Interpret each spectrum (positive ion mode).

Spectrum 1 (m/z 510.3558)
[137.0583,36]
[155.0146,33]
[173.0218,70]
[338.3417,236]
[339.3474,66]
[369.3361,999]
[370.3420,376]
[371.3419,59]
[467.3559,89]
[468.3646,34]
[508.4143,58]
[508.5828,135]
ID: [M+H]+ of LPE 20:0, C25H52NO7P (rule-based lipid annotation). tR 8.2 min.
Peaks: 338.3417 = C22H44NO+; 369.3361 = C23H45O3+

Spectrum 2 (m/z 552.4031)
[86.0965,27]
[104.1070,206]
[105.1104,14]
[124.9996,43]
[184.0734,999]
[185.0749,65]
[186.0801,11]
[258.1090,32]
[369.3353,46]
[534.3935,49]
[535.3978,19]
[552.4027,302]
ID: Level 3: LPC 20:0 | C28H58NO7P | [M+H]+. tR 8.3 min.
Peaks: 104.1070 = C5H14NO+; 124.9996 = C2H6O4P+; 184.0734 = C5H15NO4P+; 369.3353 = C23H45O3+; 552.4027 = precursor

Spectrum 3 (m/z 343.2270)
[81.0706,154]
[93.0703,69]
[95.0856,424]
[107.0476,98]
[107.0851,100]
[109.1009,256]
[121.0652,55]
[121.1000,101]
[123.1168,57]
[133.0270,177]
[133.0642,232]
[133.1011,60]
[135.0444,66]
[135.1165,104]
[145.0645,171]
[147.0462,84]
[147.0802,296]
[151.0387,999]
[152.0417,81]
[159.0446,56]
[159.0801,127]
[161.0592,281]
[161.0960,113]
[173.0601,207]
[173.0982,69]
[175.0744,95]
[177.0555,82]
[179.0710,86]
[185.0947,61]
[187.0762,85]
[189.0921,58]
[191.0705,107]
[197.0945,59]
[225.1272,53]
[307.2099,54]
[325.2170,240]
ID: [M+H]+ of 2-Hydroxy-6-[(8Z,11Z)-8,11,14-pentadecatrien-1-yl]benzoic acid (C22H30O3); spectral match. C=CCC=CCC=CCCCCCCCc1cccc(O)c1C(=O)O The spectrum does not place double bonds or branches. Compound class: Benzenoids / Benzene and substituted derivatives. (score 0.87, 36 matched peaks). tR 8.5 min.
Peaks: 81.0706 = C6H9+; 93.0703 = C7H9+; 95.0856 = C7H11+; 107.0851 = C8H11+; 109.1009 = C8H13+; 121.0652 = C8H9O+; 123.1168 = C9H15+; 133.0642 = C9H9O+; 135.0444 = C8H7O2+; 135.1165 = C10H15+; 145.0645 = C10H9O+; 147.0802 = C10H11O+; 151.0387 = C8H7O3+; 159.0446 = C10H7O2+; 159.0801 = C11H11O+; 161.0592 = C10H9O2+; 161.0960 = C11H13O+; 173.0601 = C11H9O2+; 175.0744 = C11H11O2+; 191.0705 = C11H11O3+; 325.2170 = C22H29O2+ (H2O lost)

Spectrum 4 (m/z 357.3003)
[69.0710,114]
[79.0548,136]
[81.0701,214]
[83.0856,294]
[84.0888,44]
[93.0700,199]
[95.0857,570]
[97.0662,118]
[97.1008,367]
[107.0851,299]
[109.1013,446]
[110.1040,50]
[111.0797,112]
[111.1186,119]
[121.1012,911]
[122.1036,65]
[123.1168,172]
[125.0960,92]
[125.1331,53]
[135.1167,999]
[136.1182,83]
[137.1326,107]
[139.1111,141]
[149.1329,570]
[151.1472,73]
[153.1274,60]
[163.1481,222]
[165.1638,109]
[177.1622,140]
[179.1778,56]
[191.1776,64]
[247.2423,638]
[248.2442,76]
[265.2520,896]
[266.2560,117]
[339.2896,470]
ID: MG 18:1, C21H40O4, [M+H]+ (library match). Belongs to monoacylglycerol. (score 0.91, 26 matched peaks). tR 8.6 min.
Peaks: 81.0701 = C6H9+; 83.0856 = C6H11+; 93.0700 = C7H9+; 95.0857 = C7H11+; 97.1008 = C7H13+; 107.0851 = C8H11+; 109.1013 = C8H13+; 111.0797 = C7H11O+; 121.1012 = C9H13+; 123.1168 = C9H15+; 125.0960 = C8H13O+; 135.1167 = C10H15+; 137.1326 = C10H17+; 139.1111 = C9H15O+; 149.1329 = C11H17+; 151.1472 = C11H19+; 153.1274 = C10H17O+; 163.1481 = C12H19+; 165.1638 = C12H21+; 247.2423 = C18H31+; 265.2520 = C18H33O+ (C3H8O3 lost); 339.2896 = C21H39O3+ (H2O lost)

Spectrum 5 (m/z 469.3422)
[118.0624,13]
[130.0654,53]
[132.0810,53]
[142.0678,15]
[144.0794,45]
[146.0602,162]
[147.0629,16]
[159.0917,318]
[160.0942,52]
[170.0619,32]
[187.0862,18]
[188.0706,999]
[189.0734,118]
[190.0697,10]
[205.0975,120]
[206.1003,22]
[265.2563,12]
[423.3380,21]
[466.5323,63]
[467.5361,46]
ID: Likely formula C29H44N2O3 ([M+H]+, ion C29H45N2O3+). Class: Carboxylic acids and derivatives. tR 8.7 min.
Peaks: 130.0654 = C9H8N+; 132.0810 = C9H10N+; 146.0602 = C9H8NO+; 159.0917 = C10H11N2+; 188.0706 = C11H10NO2+; 205.0975 = C11H13N2O2+

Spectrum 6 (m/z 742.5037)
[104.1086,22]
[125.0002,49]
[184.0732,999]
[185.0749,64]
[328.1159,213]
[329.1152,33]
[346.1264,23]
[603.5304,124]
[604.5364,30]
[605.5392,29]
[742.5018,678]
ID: Not annotated. tR 8.8 min.

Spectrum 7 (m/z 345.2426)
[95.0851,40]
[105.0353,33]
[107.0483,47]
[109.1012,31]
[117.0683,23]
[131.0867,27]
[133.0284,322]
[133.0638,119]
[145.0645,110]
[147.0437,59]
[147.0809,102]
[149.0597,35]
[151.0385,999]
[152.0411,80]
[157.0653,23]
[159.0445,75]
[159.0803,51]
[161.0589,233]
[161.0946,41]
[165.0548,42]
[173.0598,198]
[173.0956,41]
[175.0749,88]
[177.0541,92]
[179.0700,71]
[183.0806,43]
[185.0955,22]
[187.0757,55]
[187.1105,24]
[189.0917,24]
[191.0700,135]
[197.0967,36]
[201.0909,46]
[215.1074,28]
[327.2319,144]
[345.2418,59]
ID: Level 3: related to the [M+H]+ ion of Ginkgolic acid ii, CCCCCCC=CCCCCCCCCCc1cccc(O)c1C(=O)O, with -C2H6 (-30.0470 Da). So [M+H]+ of C22H32O3. The scaffold is a hypothesis. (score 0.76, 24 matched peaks). tR 8.9 min.
Peaks: 95.0851 = C7H11+; 107.0483 = C7H7O+; 133.0284 = C8H5O2+; 133.0638 = C9H9O+; 145.0645 = C10H9O+; 147.0809 = C10H11O+; 151.0385 = C8H7O3+; 157.0653 = C11H9O+; 159.0445 = C10H7O2+; 159.0803 = C11H11O+; 161.0589 = C10H9O2+; 165.0548 = C9H9O3+; 173.0598 = C11H9O2+; 173.0956 = C12H13O+; 175.0749 = C11H11O2+; 177.0541 = C10H9O3+; 179.0700 = C10H11O3+; 183.0806 = C13H11O+; 185.0955 = C13H13O+; 187.1105 = C13H15O+; 327.2319 = C22H31O2+ (H2O lost); 345.2418 = precursor

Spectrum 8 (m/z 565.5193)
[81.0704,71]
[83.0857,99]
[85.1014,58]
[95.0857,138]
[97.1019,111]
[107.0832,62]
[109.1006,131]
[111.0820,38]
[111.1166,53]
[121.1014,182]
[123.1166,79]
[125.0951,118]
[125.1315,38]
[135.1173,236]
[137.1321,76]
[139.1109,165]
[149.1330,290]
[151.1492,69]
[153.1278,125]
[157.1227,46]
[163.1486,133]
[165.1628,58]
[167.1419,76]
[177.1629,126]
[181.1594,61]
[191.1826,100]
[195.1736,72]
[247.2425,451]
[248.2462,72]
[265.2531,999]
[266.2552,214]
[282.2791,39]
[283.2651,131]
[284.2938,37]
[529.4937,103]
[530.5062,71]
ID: Composition C36H69O4+; not identified further. Class: Fatty Acyls. tR 9.1 min.
Peaks: 81.0704 = C6H9+; 83.0857 = C6H11+; 85.1014 = C6H13+; 95.0857 = C7H11+; 97.1019 = C7H13+; 109.1006 = C8H13+; 111.1166 = C8H15+; 121.1014 = C9H13+; 123.1166 = C9H15+; 125.0951 = C8H13O+; 135.1173 = C10H15+; 137.1321 = C10H17+; 139.1109 = C9H15O+; 149.1330 = C11H17+; 153.1278 = C10H17O+; 157.1227 = C9H17O2+; 163.1486 = C12H19+; 165.1628 = C12H21+; 167.1419 = C11H19O+; 177.1629 = C13H21+; 181.1594 = C12H21O+; 195.1736 = C13H23O+; 247.2425 = C18H31+; 265.2531 = C18H33O+

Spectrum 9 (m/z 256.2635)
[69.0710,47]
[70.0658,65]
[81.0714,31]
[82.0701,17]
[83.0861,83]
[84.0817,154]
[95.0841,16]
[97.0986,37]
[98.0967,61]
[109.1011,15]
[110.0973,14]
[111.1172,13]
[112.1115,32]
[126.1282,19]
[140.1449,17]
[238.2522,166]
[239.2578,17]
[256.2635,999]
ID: Likely formula C16H33NO ([M+H]+, ion C16H34NO+). tR 9.2 min.
Peaks: 70.0658 = C4H8N+; 83.0861 = C6H11+; 98.0967 = C6H12N+; 109.1011 = C8H13+; 111.1172 = C8H15+; 112.1115 = C7H14N+; 126.1282 = C8H16N+; 238.2522 = C16H32N+ (H2O lost); 256.2635 = precursor

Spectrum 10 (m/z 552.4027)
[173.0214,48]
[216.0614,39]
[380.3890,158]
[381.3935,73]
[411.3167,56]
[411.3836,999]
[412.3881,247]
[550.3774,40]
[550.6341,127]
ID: Fragments are those of a lysophosphatidylethanolamine. Mass fits LPE 23:0, C28H58NO7P, as [M+H]+. tR 9.2 min.
Peaks: 173.0214 = C3H10O6P+; 380.3890 = C25H50NO+; 411.3836 = C26H51O3+

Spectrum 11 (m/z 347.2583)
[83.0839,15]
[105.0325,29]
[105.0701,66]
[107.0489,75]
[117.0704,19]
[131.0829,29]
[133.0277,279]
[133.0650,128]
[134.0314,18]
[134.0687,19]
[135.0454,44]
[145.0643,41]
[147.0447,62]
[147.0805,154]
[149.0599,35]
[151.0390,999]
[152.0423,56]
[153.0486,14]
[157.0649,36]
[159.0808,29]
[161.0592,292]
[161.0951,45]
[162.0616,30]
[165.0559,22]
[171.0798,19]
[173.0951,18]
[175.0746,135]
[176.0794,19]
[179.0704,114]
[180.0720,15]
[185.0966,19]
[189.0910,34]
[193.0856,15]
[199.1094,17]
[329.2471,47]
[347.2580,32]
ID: Formula C22H34O3, ion [M+H]+. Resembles Ginkgolic acid (CCCCCCC=CCCCCCCCc1cccc(O)c1C(=O)O) but not peak for peak; possibly an isomer. Chain, branch and double-bond positions are not determined. Belongs to Benzene and substituted derivatives. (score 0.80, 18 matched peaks). tR 9.3 min.
Peaks: 107.0489 = C7H7O+; 117.0704 = C9H9+; 133.0277 = C8H5O2+; 133.0650 = C9H9O+; 145.0643 = C10H9O+; 147.0805 = C10H11O+; 149.0599 = C9H9O2+; 151.0390 = C8H7O3+; 159.0808 = C11H11O+; 161.0592 = C10H9O2+; 161.0951 = C11H13O+; 171.0798 = C12H11O+; 173.0951 = C12H13O+; 175.0746 = C11H11O2+; 179.0704 = C10H11O3+; 185.0966 = C13H13O+; 189.0910 = C12H13O2+; 193.0856 = C11H13O3+; 329.2471 = C22H33O2+ (H2O lost); 347.2580 = precursor

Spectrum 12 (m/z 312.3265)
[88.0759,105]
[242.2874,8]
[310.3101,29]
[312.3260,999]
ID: Likely formula C20H41NO ([M+H]+, ion C20H42NO+). tR 9.4 min.
Peaks: 88.0759 = C4H10NO+; 312.3260 = precursor
Ranked candidates for C20H41NO [M+H]+: N-hexadecylbutanamide, CCCCCCCCCCCCCCCCNC(=O)CCC: 15%; N-hexadecyl-2-methylpropanamide, CCCCCCCCCCCCCCCCNC(=O)C(C)C: 6%; 4-hexadecylmorpholine, CCCCCCCCCCCCCCCCN1CCOCC1: 4%; something else: 75%

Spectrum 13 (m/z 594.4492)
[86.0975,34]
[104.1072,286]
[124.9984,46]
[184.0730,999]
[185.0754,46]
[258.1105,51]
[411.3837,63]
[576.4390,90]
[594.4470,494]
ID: [M+H]+ of LPC 23:0, C31H64NO7P (rule-based lipid annotation). tR 9.5 min.
Peaks: 104.1072 = C5H14NO+; 184.0730 = C5H15NO4P+; 258.1105 = C8H21NO6P+; 411.3837 = C26H51O3+; 576.4390 = C31H63NO6P+ (H2O lost); 594.4470 = precursor

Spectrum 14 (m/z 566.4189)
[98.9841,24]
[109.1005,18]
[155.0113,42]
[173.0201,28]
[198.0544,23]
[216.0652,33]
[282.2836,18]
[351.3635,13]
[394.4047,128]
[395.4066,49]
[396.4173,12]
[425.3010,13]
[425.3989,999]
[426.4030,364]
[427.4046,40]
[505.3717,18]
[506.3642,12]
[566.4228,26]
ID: [M+H]+ of LPE 24:0, C29H60NO7P (rule-based lipid annotation). tR 9.6 min.
Peaks: 394.4047 = C26H52NO+; 425.3989 = C27H53O3+; 566.4228 = precursor

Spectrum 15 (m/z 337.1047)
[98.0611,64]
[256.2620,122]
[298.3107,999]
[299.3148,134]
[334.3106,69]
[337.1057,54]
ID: Not annotated. tR 9.6 min.

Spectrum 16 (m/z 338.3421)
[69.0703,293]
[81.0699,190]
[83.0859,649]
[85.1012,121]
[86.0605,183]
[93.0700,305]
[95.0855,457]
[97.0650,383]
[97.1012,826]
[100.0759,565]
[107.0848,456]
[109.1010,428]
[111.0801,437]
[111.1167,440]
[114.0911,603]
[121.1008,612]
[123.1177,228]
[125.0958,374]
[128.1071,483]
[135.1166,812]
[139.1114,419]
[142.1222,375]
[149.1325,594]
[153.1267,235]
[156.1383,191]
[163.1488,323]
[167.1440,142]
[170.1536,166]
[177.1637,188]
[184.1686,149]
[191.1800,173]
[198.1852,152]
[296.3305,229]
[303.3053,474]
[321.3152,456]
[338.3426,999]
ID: Composition C22H44NO+; not identified further. Class: Fatty Acyls. tR 9.7 min.
Peaks: 69.0703 = C5H9+; 81.0699 = C6H9+; 83.0859 = C6H11+; 85.1012 = C6H13+; 86.0605 = C4H8NO+; 93.0700 = C7H9+; 95.0855 = C7H11+; 97.0650 = C6H9O+; 97.1012 = C7H13+; 100.0759 = C5H10NO+; 107.0848 = C8H11+; 109.1010 = C8H13+; 111.0801 = C7H11O+; 111.1167 = C8H15+; 114.0911 = C6H12NO+; 121.1008 = C9H13+; 125.0958 = C8H13O+; 128.1071 = C7H14NO+; 135.1166 = C10H15+; 139.1114 = C9H15O+; 142.1222 = C8H16NO+; 149.1325 = C11H17+; 153.1267 = C10H17O+; 156.1383 = C9H18NO+; 163.1488 = C12H19+; 170.1536 = C10H20NO+; 177.1637 = C13H21+; 184.1686 = C11H22NO+; 198.1852 = C12H24NO+; 296.3305 = C20H42N+ (C2H2O lost); 303.3053 = C22H39+ (H2O + NH3 lost); 321.3152 = C22H41O+ (NH3 lost); 338.3426 = precursor

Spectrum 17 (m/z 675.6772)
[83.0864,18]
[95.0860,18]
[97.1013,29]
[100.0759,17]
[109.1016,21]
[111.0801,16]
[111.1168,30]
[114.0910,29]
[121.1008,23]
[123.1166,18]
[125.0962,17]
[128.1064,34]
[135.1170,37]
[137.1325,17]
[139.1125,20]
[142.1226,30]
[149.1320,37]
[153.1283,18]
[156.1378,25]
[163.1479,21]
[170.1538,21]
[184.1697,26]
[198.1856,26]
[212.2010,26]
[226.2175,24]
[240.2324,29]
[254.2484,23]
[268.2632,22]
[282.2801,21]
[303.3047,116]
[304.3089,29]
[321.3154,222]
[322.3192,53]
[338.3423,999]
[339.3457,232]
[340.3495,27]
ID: Composition C44H87N2O2+; not identified further. Class: Fatty Acyls. tR 9.7 min.
Peaks: 303.3047 = C22H39+; 321.3154 = C22H41O+; 338.3423 = C22H44NO+

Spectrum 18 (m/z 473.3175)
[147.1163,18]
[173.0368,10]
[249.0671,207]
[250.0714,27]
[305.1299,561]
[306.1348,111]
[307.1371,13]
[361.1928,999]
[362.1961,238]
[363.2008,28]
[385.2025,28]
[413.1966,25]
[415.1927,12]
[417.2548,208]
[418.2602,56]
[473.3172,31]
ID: Likely formula C29H45O3P ([M+H]+, ion C29H46O3P+). Class: Benzene and substituted derivatives. tR 9.8 min.
Peaks: 249.0671 = C13H14O3P+; 305.1299 = C17H22O3P+; 361.1928 = C21H30O3P+; 417.2548 = C25H38O3P+ (C4H8 lost); 473.3172 = precursor
Ranked candidates for C29H45O3P [M+H]+: CC(C)(C)c1ccc(OP(C)(=O)Oc2ccc(C(C)(C)C)cc2C(C)(C)C)c(C(C)(C)C)c1: 25%; bis(2,4-ditert-butylphenyl) methyl phosphite, COP(Oc1ccc(C(C)(C)C)cc1C(C)(C)C)Oc1ccc(C(C)(C)C)cc1C(C)(C)C: 14%; Cc1cc(C(C)(C)C)c(OP(O)Oc2ccc(C(C)(C)C)cc2C(C)(C)C)c(C(C)(C)C)c1: 11%; something else: 50%

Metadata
Source given for the study: food metagenome
Instrument: maXis
Preparation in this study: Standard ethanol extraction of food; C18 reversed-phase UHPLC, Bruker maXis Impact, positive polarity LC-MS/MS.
Method: C18 RP-UHPLC, maXis Impact, positive LC-MS/MS
Extract: ethanol
Material: Cashew_nuts_NFS
Data set: GFOP - Food - Plate13 complex
